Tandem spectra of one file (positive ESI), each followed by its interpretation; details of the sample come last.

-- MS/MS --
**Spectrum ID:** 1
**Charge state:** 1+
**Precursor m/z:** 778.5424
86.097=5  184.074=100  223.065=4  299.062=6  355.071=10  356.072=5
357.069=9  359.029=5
Likely formula C44H76NO8P ([M+H]+, ion C44H77NO8P+). Estimated probability 0.93. RT = 426 s Collision energy 25.
Annotated peaks: 184.074: C5H15NO4P+; 86.097: C5H12N+

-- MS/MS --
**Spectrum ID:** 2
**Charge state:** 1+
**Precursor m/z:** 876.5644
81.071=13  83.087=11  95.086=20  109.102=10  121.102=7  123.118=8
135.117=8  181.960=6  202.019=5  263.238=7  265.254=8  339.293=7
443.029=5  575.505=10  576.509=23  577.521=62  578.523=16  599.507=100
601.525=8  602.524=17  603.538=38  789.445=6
phosphatidylinositol; PI 36:4; C45H79O13P; [M+NH4]+. Sum composition; the individual chains are not resolved. RT = 436 s Collision energy 25.
Annotated peaks: 603.538: C39H71O4+; 601.525: C39H69O4+; 599.507: C39H67O4+; 339.293: C21H39O3+; 263.238: C18H31O+; 123.118: C9H15+; 121.102: C9H13+; 109.102: C8H13+; 95.086: C7H11+; 83.087: C6H11+; 81.071: C6H9+

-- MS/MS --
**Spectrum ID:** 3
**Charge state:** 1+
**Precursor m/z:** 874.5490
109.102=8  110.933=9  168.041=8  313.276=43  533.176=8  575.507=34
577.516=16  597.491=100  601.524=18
Lipid: PI 36:5 (C45H77O13P, [M+NH4]+). RT = 428 s Collision energy 25.
Annotated peaks: 601.524: C39H69O4+; 575.507: C37H67O4+; 313.276: C19H37O3+; 109.102: C8H13+

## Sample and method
Sample origin: Mus musculus
Acquired on: Thermo Q Exactive Plus Orbitrap
Treatment: normal diet
Genotype: LBP overexpression knock-in (LBP KI/KI)
Method: positive mode, reversed phase C18
Material: liver
Time: 16 weeks
Sample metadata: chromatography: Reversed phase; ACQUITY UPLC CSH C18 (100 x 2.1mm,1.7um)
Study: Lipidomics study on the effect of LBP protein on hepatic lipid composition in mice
